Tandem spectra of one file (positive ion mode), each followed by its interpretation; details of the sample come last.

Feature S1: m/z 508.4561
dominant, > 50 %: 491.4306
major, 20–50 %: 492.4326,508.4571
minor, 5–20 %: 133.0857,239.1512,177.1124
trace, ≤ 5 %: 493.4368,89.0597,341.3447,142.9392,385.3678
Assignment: C28H62NO6+; most likely C28H58O6 as [M+NH4]+. No structure assigned. Class: Organooxygen compounds. Retention 8.9 min.
Peak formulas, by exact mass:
  508.4571 precursor
  491.4306 C28H59O6+ loss of NH3
Chance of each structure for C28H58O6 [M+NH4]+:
  0.44 2-[2-[2-[2-(2-octadecoxyethoxy)ethoxy]ethoxy]ethoxy]ethanol, CCCCCCCCCCCCCCCCCCOCCOCCOCCOCCOCCO
  0.56 none of these

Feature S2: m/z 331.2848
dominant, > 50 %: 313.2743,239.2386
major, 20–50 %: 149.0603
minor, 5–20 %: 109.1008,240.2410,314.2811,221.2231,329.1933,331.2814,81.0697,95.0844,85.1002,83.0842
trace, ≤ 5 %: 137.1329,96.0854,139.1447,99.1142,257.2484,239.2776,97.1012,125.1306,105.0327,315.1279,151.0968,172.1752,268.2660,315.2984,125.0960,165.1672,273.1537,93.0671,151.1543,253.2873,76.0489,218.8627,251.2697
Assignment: C19H39O4+; most likely C19H38O4 as [M+H]+. No structure assigned. Retention 7.4 min.
Peak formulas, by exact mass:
  331.2814 precursor
  313.2743 C19H37O3+ loss of H2O
  137.1329 C10H17+ loss of C9H22O4
  109.1008 C8H13+
  95.0844 C7H11+
  85.1002 C6H13+
  83.0842 C6H11+
  81.0697 C6H9+

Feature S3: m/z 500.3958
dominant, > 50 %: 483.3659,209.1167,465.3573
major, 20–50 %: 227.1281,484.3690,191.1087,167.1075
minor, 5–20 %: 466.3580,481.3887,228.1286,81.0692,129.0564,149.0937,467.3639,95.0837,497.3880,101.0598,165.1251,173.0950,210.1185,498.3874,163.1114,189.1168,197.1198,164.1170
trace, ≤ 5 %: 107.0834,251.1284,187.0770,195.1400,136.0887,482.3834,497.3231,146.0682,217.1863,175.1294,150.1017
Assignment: C28H54NO6+; most likely C28H50O6 as [M+NH4]+. No structure assigned. Retention 8.3 min.
Peak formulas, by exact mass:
  483.3659 C28H51O6+ loss of NH3
  482.3834 C28H52NO5+ loss of H2O
  465.3573 C28H49O5+ loss of H2O + NH3
  251.1284 C14H19O4+
  227.1281 C12H19O4+
  209.1167 C12H17O3+
  173.0950 C12H13O+
  167.1075 C10H15O2+
  163.1114 C11H15O+
  101.0598 C5H9O2+
  81.0692 C6H9+

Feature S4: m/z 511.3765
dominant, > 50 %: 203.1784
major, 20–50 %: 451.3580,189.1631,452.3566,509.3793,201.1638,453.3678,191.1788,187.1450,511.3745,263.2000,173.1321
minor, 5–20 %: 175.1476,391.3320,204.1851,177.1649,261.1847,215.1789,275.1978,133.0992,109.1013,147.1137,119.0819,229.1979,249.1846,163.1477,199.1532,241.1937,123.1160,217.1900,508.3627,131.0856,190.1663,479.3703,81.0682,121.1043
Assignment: The ion is C33H51O4+. Class: Prenol lipids. Retention 8.3 min.
Peak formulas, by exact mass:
  511.3745 precursor
  451.3580 C31H47O2+ loss of C2H4O2
  263.2000 C17H27O2+
  261.1847 C17H25O2+
  249.1846 C16H25O2+
  241.1937 C18H25+
  215.1789 C16H23+
  203.1784 C15H23+
  201.1638 C15H21+
  191.1788 C14H23+
  189.1631 C14H21+
  177.1649 C13H21+
  175.1476 C13H19+
  173.1321 C13H17+
  163.1477 C12H19+
  131.0856 C10H11+
  123.1160 C9H15+
  109.1013 C8H13+

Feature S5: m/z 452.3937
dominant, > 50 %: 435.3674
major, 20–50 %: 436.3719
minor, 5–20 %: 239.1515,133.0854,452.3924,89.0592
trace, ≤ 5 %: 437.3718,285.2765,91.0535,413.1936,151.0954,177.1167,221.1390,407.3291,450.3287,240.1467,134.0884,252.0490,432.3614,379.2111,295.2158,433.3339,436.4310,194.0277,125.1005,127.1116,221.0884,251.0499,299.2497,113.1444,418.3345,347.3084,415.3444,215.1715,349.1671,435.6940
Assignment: C24H54NO6+; most likely C24H50O6 as [M+NH4]+. No structure assigned. Class: Organooxygen compounds. Retention 7.6 min.
Peak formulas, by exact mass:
  452.3924 precursor
  435.3674 C24H51O6+ loss of NH3
Chance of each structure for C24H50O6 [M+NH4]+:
  0.52 CCCCCCCCCCCCCCOCCOCCOCCOCCOCCO
  0.48 none of these

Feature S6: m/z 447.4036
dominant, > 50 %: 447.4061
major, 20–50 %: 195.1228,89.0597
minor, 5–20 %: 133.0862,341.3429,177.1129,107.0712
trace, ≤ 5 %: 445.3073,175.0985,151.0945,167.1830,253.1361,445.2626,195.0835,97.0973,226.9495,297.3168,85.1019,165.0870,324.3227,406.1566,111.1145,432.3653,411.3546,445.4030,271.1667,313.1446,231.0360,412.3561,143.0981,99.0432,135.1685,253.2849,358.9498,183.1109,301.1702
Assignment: C26H55O5+; most likely C26H54O5 as [M+H]+. No structure assigned. Retention 8.9 min.
Peak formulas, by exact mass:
  447.4061 precursor
  341.3429 C22H45O2+ loss of C4H10O3
  297.3168 C20H41O+ loss of C6H14O4
  195.1228 C8H19O5+
  107.0712 C4H11O3+
  85.1019 C6H13+
Chance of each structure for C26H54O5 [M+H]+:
  0.49 2-[2-[2-(2-octadecoxyethoxy)ethoxy]ethoxy]ethanol, CCCCCCCCCCCCCCCCCCOCCOCCOCCOCCO
  0.51 none of these

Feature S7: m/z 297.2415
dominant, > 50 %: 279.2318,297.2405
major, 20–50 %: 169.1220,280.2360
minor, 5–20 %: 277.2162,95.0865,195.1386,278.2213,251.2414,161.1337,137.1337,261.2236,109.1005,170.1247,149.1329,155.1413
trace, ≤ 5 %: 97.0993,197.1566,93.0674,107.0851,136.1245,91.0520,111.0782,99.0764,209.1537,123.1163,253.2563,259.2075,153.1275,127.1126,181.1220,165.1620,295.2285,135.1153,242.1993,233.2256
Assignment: The ion is C18H33O3+. Retention 6.6 min.
Peak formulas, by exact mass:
  297.2405 precursor
  279.2318 C18H31O2+ loss of H2O
  195.1386 C12H19O2+ loss of C6H14O
  169.1220 C10H17O2+ loss of C8H16O
  149.1329 C11H17+ loss of C7H16O3
  109.1005 C8H13+ loss of C10H20O3
  95.0865 C7H11+

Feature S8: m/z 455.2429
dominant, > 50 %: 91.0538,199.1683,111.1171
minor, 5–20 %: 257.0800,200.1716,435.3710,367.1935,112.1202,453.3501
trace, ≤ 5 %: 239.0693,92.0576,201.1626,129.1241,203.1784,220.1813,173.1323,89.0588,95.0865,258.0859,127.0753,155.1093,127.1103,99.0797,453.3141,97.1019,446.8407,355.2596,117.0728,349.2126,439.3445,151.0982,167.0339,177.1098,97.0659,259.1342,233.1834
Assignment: The ion is C27H35O6+. Another ion of the same compound would help confirm this. Retention 7.4 min.
Peak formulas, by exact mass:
  257.0800 C15H13O4+ loss of C12H22O2
  239.0693 C15H11O3+
  199.1683 C12H23O2+
  111.1171 C8H15+
  91.0538 C7H7+

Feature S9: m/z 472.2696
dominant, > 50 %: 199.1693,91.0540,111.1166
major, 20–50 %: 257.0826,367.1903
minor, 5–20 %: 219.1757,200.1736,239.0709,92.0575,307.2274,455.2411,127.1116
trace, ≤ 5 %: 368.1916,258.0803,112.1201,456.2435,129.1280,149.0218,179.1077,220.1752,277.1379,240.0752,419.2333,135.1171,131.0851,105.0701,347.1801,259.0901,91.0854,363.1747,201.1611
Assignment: The ion is C27H38NO6+. Class: Benzene and substituted derivatives. Retention 7.4 min.
Peak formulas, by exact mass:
  455.2411 C27H35O6+ loss of NH3
  367.1903 C23H27O4+ loss of C4H11NO2
  307.2274 C19H31O3+ loss of C8H7NO3
  257.0826 C18H11NO+•
  239.0709 C15H11O3+
  219.1757 C15H23O+
  199.1693 C12H23O2+
  127.1116 C8H15O+
  111.1166 C8H15+
  91.0540 C7H7+

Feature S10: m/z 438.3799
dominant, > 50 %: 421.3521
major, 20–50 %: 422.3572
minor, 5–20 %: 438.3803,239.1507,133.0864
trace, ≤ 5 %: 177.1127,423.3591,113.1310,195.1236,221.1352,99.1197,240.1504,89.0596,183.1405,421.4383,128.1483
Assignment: C23H52NO6+; most likely C23H48O6 as [M+NH4]+. No structure assigned. Class: Organooxygen compounds. Retention 6.8 min.
Peak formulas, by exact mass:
  438.3803 precursor
  421.3521 C23H49O6+ loss of NH3
Chance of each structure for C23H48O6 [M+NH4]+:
  0.37 2-[2-[2-[2-(2-tridecoxyethoxy)ethoxy]ethoxy]ethoxy]ethanol, CCCCCCCCCCCCCOCCOCCOCCOCCOCCO
  0.03 CCCCCCCCCCC(C)COCCOCCOCCOCCOCCO (in silico)
  0.60 none of these

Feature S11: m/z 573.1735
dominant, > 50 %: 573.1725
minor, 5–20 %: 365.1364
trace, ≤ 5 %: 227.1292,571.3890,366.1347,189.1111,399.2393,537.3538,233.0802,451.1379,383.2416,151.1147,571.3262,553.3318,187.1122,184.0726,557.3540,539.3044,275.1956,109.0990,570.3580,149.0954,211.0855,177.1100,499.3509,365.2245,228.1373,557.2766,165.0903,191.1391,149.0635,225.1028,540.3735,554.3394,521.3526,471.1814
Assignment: C30H30NaO10+; most likely C30H30O10 as [M+Na]+. No structure assigned. Class: Benzene and substituted derivatives. Another ion of the same compound would help confirm this. Retention 6.3 min.
Peak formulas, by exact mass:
  573.1725 precursor
  471.1814 C29H27O6+ loss of CH3NaO4
  233.0802 C13H13O4+
  227.1292 C12H19O4+
  191.1391 C11H20NaO+
  189.1111 C9H17O4+
  187.1122 C13H15O+
  165.0903 C10H13O2+
  149.0954 C10H13O+

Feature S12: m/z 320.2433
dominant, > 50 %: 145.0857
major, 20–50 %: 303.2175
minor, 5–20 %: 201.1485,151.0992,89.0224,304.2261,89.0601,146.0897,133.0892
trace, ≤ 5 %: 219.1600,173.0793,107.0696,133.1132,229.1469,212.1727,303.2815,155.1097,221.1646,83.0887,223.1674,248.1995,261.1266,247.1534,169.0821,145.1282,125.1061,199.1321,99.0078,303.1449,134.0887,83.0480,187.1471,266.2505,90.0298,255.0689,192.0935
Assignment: The ion is C16H34NO5+. Retention 6.9 min.
Peak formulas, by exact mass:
  303.2175 C16H31O5+ loss of NH3
  219.1600 C11H23O4+ loss of C5H11NO
  201.1485 C11H21O3+ loss of C5H13NO2
  151.0992 C9H13NO+•
  145.0857 C7H13O3+ loss of C9H21NO2
  89.0601 C4H9O2+
  89.0224 C3H5O3+

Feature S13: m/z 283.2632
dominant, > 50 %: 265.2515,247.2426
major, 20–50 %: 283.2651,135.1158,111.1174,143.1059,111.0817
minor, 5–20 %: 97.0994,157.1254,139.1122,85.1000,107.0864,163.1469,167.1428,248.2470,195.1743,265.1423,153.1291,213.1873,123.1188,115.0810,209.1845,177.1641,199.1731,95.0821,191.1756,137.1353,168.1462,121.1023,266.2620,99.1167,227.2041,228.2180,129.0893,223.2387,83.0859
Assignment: [M+H]+ of FA 18:1, C18H34O2. Retention 8.0 min.
Peak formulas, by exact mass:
  283.2651 precursor
  265.2515 C18H33O+ loss of H2O
  247.2426 C18H31+ loss of 2 H2O
  195.1743 C13H23O+ loss of C5H12O
  167.1428 C11H19O+ loss of C7H16O
  143.1059 C8H15O2+ loss of C10H20
  139.1122 C9H15O+ loss of C9H20O
  135.1158 C10H15+ loss of C8H20O2
  111.1174 C8H15+ loss of C10H20O2
  107.0864 C8H11+ loss of C10H24O2
  99.1167 C7H15+ loss of C11H20O2
  85.1000 C6H13+ loss of C12H22O2
  83.0859 C6H11+

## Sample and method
Source given for the study: Homo sapiens
Mass spectrometer: maXis
Preparation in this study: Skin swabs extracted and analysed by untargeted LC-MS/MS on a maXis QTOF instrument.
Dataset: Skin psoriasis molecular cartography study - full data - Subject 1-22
